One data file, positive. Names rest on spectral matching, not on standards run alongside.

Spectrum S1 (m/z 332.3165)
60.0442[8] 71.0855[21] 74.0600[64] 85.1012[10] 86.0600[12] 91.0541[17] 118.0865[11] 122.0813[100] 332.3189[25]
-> Tentative composition C19H42NO3+. (p = 0.86). Retention time: 553 s.
Fragment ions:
- 60.0442 = C2H6NO+
- 71.0855 = C5H11+
- 74.0600 = C3H8NO+
- 85.1012 = C6H13+
- 86.0600 = C4H8NO+
- 91.0541 = C7H7+
- 118.0865 = C5H12NO2+
- 122.0813 = C4H12NO3+
- 332.3189 = C19H42NO3+ (precursor)

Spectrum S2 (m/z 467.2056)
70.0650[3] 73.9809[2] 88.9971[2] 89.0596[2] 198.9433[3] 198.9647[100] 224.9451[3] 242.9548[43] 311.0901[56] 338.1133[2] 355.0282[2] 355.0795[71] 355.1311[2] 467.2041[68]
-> Unknown. Retention time: 547 s.

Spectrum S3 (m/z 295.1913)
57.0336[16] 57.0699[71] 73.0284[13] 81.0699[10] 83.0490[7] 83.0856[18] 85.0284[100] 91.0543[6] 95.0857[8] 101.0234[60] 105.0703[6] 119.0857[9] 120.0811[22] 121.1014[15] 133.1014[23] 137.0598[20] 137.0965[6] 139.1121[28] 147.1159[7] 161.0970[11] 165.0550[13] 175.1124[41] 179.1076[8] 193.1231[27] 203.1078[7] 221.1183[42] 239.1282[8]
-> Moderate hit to 6-Gingerol, CCCCCC(O)CC(=O)CCc1ccc(O)c(OC)c1; C17H26O4 as [M+H]+. The formula is firmer than the structure. The spectrum does not separate it from COc1ccc(CC(=O)OCCCCCCCCO)cc1. Retention time: 551 s.
Fragment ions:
- 85.0284 = C4H5O2+
- 101.0234 = C4H5O3+
- 121.1014 = C9H13+
- 137.0598 = C8H9O2+
- 139.1121 = C9H15O+
- 175.1124 = C12H15O+
- 193.1231 = C12H17O2+

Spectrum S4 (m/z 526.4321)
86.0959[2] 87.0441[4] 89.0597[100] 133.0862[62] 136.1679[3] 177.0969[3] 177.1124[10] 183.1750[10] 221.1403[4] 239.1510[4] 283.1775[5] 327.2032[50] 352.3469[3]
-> Ion C27H60NO8+, likely [M+NH4]+ of C27H56O8; structure open. (p = 0.99). Retention time: 552 s.
Fragment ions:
- 183.1750 = C12H23O+
Structure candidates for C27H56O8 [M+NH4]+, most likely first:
- CCCCCCCCCCCCCOCCOCCOCCOCCOCCOCCOCCO (0.19)
- CCCCCCCCCCCC(C)OCCOCCOCCOCCOCCOCCOCCO (in silico) (0.10)
- not listed (0.71)

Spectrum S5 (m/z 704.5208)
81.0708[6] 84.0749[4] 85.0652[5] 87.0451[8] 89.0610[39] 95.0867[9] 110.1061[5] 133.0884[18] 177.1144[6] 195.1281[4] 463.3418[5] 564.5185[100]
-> Not annotated. Retention time: 548 s.

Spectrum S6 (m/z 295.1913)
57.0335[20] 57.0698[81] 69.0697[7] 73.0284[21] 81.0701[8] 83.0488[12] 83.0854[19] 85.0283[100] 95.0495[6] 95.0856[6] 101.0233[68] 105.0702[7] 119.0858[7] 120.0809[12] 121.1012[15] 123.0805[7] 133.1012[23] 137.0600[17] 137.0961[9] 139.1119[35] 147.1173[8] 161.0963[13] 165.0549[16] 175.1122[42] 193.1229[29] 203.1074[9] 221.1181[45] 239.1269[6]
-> Unknown. Retention time: 547 s.

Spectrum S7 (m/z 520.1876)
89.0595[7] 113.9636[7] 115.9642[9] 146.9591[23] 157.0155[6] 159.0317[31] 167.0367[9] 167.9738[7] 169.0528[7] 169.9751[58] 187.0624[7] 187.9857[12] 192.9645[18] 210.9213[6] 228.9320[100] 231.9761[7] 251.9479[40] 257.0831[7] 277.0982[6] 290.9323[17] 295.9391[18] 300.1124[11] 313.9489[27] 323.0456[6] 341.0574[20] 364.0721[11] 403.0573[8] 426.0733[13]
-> Not annotated. Retention time: 545 s.

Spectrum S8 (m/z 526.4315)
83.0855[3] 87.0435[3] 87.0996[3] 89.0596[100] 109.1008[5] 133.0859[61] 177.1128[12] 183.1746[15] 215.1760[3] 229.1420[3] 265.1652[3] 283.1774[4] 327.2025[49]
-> Ion C27H60NO8+, likely [M+NH4]+ of C27H56O8; structure open. Likely class: Organooxygen compounds. (p = 0.97). Retention time: 546 s.
Fragment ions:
- 109.1008 = C8H13+
- 183.1746 = C12H23O+
Structure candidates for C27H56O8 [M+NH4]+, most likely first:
- CCCCCCCCCCCCCOCCOCCOCCOCCOCCOCCOCCO (0.19)
- CCCCCCCCCCCC(C)OCCOCCOCCOCCOCCOCCOCCO (in silico) (0.10)
- not listed (0.71)

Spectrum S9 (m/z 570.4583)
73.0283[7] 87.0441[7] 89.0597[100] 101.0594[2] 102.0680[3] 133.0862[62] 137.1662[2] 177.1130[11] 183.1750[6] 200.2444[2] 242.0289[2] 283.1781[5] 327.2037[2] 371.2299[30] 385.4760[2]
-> Ion C29H64NO9+, likely [M+NH4]+ of C29H60O9; structure open. (p = 0.95). Retention time: 551 s.
Fragment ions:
- 73.0283 = C3H5O2+
- 87.0441 = C4H7O2+
- 89.0597 = C4H9O2+
- 183.1750 = C12H23O+
Structure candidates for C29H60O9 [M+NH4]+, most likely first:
- CCCCCCCCCCCC(C)OCCOCCOCCOCCOCCOCCOCCOCCO (0.26)
- CCCCCCCCCCCCCOCCOCCOCCOCCOCCOCCOCCOCCO (0.14)
- CCCCCCCCCCC(CC)OCCOCCOCCOCCOCCOCCOCCOCCO (in silico) (0.04)
- CCCCCCC(CCCCCC)OCCOCCOCCOCCOCCOCCOCCOCCO (in silico) (0.03)
- not listed (0.53)

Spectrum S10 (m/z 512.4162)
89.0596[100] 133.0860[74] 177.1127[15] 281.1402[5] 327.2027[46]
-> Ion C26H58NO8+, likely [M+NH4]+ of C26H54O8; structure open. (p = 0.96). Retention time: 550 s.
Fragment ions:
- 89.0596 = C4H9O2+
Structure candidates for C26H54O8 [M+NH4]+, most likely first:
- Dodecylheptaglycol, CCCCCCCCCCCCOCCOCCOCCOCCOCCOCCOCCO (0.30)
- CCCCCCCCCCC(C)OCCOCCOCCOCCOCCOCCOCCO (in silico) (0.05)
- not listed (0.65)

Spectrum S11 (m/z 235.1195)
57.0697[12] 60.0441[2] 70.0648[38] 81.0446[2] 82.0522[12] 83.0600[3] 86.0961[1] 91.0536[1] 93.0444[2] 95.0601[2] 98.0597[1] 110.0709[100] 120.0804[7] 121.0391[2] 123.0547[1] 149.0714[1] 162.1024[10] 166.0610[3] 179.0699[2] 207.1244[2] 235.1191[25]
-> Putatively Cyclo(his-pro) (C11H14N4O2, [M+H]+): O=C1NC(Cc2cnc[nH]2)C(=O)N2CCCC12. Retention time: 551 s.
Fragment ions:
- 70.0648 = C4H8N+
- 81.0446 = C4H5N2+
- 83.0600 = C4H7N2+
- 93.0444 = C5H5N2+
- 95.0601 = C5H7N2+
- 98.0597 = C5H8NO+
- 110.0709 = C5H8N3+
- 121.0391 = C6H5N2O+
- 123.0547 = C6H7N2O+
- 149.0714 = C8H9N2O+ loss of C3H6N2O
- 162.1024 = C9H12N3+ loss of C2H3NO2
- 166.0610 = C7H8N3O2+ loss of C4H7N
- 207.1244 = C10H15N4O+ loss of CO
- 235.1191 = C11H15N4O2+ (precursor)

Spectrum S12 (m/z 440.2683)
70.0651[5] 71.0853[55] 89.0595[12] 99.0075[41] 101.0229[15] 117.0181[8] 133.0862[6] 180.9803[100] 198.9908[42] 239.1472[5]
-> Level 3: C20H38O7S | [M+NH4]+ | Docusate or isomer | CCCCC(CC)COC(=O)CC(C(=O)OCC(CC)CCCC)S(=O)(=O)O. Retention time: 547 s.
Fragment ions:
- 71.0853 = C5H11+
- 99.0075 = C4H3O3+
- 101.0229 = C4H5O3+
- 117.0181 = C4H5O4+
- 180.9803 = C4H5O6S+
- 198.9908 = C4H7O7S+

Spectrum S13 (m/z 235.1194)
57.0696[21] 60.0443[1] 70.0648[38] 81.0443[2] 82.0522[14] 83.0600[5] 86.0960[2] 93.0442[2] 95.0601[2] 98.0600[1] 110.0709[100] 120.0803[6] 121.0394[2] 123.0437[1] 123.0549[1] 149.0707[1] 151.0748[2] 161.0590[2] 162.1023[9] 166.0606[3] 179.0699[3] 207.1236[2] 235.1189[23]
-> C11H14N4O2, seen as [M+H]+. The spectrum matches Cyclo(his-pro), O=C1NC(Cc2cnc[nH]2)C(=O)N2CCCC12 (MSI level 2). Retention time: 545 s.
Fragment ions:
- 70.0648 = C4H8N+
- 81.0443 = C4H5N2+
- 83.0600 = C4H7N2+
- 93.0442 = C5H5N2+
- 95.0601 = C5H7N2+
- 98.0600 = C5H8NO+
- 110.0709 = C5H8N3+
- 121.0394 = C6H5N2O+
- 123.0549 = C6H7N2O+
- 149.0707 = C8H9N2O+ loss of C3H6N2O
- 162.1023 = C9H12N3+ loss of C2H3NO2
- 166.0606 = C7H8N3O2+ loss of C4H7N
- 207.1236 = C10H15N4O+ loss of CO
- 235.1189 = C11H15N4O2+ (precursor)

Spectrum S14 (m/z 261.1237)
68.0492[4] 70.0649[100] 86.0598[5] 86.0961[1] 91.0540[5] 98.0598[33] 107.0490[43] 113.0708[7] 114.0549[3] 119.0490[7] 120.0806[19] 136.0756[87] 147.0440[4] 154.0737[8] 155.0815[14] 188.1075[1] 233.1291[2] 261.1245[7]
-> [M+H]+, C14H16N2O3, O=C1C(Cc2ccc(O)cc2)N=C(O)C2CCCN12, cyclo(tyrosyl-prolyl) [level 2]. Retention time: 545 s.
Fragment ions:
- 70.0649 = C4H8N+ pyrrolinium (proline/pyrrolidine immonium)
- 98.0598 = C5H8NO+
- 107.0490 = C7H7O+ hydroxybenzyl
- 113.0708 = C5H9N2O+
- 119.0490 = C8H7O+
- 136.0756 = C8H10NO+ tyrosine immonium
- 147.0440 = C9H7O2+
- 155.0815 = C7H11N2O2+ (piece *C1N=C(O)C2CCCN2C1=O)
- 188.1075 = C12H14NO+ loss of C2H3NO2
- 233.1291 = C13H17N2O2+ loss of CO
- 261.1245 = C14H17N2O3+ (precursor)

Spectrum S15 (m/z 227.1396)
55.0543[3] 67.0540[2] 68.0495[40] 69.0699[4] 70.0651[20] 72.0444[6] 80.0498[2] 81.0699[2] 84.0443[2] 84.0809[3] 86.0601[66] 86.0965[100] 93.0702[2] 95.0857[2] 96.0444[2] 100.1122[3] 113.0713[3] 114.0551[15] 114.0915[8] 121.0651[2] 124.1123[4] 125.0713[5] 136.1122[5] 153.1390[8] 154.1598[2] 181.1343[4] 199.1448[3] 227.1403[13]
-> Level 3: C11H18N2O3 | [M+H]+ | cyclo(L-Leu-L-4-Hyp) or isomer | CC(C)CC1NC(=O)C2CC(O)CN2C1=O. Retention time: 549 s.
Fragment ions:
- 67.0540 = C5H7+
- 68.0495 = C4H6N+
- 69.0699 = C5H9+
- 70.0651 = C4H8N+
- 72.0444 = C3H6NO+
- 80.0498 = C5H6N+
- 81.0699 = C6H9+
- 86.0601 = C4H8NO+
- 86.0965 = C5H12N+
- 93.0702 = C7H9+
- 96.0444 = C5H6NO+
- 114.0551 = C5H8NO2+
- 114.0915 = C6H12NO+
- 124.1123 = C8H14N+
- 136.1122 = C9H14N+ loss of C2H5NO3
- 153.1390 = C9H17N2+ loss of C2H2O3
- 181.1343 = C10H17N2O+ loss of CH2O2
- 199.1448 = C10H19N2O2+ loss of CO
- 227.1403 = C11H19N2O3+ (precursor)

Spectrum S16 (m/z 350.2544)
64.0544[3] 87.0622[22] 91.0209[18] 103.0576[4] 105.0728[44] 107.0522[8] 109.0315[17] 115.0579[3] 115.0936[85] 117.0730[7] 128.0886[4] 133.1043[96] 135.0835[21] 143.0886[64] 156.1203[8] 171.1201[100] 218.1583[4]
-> No confident match or formula. Retention time: 548 s.

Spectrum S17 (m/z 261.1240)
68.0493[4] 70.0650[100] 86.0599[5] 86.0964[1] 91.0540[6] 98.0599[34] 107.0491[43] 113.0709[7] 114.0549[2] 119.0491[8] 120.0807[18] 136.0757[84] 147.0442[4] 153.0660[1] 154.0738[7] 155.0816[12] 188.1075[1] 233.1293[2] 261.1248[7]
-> Putatively cyclo(tyrosyl-prolyl) (C14H16N2O3, [M+H]+): c1cc(CC2N=C(O)C3CCCN3C2=O)ccc1O. Retention time: 549 s.
Fragment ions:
- 70.0650 = C4H8N+ pyrrolinium (proline/pyrrolidine immonium)
- 98.0599 = C5H8NO+
- 107.0491 = C7H7O+ hydroxybenzyl
- 113.0709 = C5H9N2O+
- 119.0491 = C8H7O+
- 136.0757 = C8H10NO+ tyrosine immonium
- 147.0442 = C9H7O2+
- 155.0816 = C7H11N2O2+ (piece *C1N=C(O)C2CCCN2C1=O)
- 188.1075 = C12H14NO+ loss of C2H3NO2
- 233.1293 = C13H17N2O2+ loss of CO
- 261.1248 = C14H17N2O3+ (precursor)

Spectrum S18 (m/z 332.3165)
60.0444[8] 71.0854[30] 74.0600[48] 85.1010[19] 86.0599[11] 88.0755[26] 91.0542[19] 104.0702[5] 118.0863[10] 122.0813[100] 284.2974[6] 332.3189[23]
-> Tentative composition C19H42NO3+. (p = 0.86). Retention time: 548 s.
Fragment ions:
- 60.0444 = C2H6NO+
- 71.0854 = C5H11+
- 74.0600 = C3H8NO+
- 85.1010 = C6H13+
- 86.0599 = C4H8NO+
- 88.0755 = C4H10NO+
- 91.0542 = C7H7+
- 104.0702 = C4H10NO2+
- 118.0863 = C5H12NO2+
- 122.0813 = C4H12NO3+
- 332.3189 = C19H42NO3+ (precursor)

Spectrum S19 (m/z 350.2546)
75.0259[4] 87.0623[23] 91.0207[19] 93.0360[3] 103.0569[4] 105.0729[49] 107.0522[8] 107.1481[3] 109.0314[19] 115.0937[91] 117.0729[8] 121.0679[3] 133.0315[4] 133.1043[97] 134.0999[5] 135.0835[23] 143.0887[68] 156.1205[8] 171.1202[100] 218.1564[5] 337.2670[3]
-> No confident match or formula. Retention time: 552 s.

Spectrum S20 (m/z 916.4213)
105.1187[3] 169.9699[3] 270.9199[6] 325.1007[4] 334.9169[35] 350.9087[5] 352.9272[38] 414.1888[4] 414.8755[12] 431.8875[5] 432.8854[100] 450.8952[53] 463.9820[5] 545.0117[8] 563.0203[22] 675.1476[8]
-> Not annotated. Retention time: 545 s.

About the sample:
Instrument: Orbitrap ID-X
Study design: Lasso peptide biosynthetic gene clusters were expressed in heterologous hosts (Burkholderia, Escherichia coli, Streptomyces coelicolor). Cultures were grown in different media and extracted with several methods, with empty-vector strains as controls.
Method: Orbitrap ID-X LC-MS/MS
Run type: blank
Data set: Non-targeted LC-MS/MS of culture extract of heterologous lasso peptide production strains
